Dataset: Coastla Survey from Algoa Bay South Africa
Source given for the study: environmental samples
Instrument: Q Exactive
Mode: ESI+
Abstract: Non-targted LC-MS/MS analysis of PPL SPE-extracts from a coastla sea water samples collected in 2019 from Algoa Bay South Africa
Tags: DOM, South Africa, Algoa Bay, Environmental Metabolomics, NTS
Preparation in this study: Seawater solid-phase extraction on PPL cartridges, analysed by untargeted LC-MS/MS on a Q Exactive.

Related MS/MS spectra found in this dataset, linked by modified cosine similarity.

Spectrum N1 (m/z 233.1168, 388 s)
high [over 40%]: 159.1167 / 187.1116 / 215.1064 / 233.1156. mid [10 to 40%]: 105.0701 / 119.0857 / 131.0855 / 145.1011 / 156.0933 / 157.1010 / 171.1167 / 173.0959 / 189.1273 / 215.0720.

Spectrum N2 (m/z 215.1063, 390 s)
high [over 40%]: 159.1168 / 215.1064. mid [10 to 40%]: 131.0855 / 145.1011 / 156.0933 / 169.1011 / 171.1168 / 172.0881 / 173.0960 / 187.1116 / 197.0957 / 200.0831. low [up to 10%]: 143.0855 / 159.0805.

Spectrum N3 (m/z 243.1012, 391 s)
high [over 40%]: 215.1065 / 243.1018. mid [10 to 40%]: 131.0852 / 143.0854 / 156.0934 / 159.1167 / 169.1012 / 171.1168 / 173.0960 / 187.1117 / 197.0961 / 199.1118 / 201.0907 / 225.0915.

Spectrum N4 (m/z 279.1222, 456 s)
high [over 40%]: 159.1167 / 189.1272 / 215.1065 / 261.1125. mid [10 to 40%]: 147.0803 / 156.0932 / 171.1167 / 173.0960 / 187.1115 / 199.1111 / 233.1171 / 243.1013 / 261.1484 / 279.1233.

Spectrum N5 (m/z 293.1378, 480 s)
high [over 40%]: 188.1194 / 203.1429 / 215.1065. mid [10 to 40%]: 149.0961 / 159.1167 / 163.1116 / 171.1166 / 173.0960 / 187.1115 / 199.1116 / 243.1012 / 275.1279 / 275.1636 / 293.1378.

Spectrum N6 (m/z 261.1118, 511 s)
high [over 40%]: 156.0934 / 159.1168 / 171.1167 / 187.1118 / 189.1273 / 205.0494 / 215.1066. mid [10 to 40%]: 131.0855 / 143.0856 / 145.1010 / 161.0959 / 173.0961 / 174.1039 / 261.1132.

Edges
N1 to N6: +27.9949, +CO
N2 to N1: +18.0105, +H2O
N6 to N4: +18.0104, +H2O
N2 to N3: +27.9949, +CO
N4 to N5: +14.0157, +CH2

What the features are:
N1: [M+H]+ of C14H16O3. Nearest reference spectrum fraxinellone, CC1=C2C(=O)OC(c3ccoc3)C2(C)CCC1; the fit is partial, so an isomer is as likely. Compound class: Isobenzofurans.
N6: The ion is C15H17O4+.
N2: The ion is C14H15O2+. Possibly an in-source product of N3.
N4: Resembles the [M+H]+ spectrum of a known compound (CC1C(=O)OC2C1CCC1(C)C(=O)C(=O)C(O)C(C)C21, m/z 281.1384); the precursor differs by -H2. Formula C15H18O5, [M+H]+. Suggests two fewer hydrogens (one more ring or double bond). Treat the relationship as a lead only.
N3: The ion is C15H15O3+.
N5: The ion is C16H21O5+.
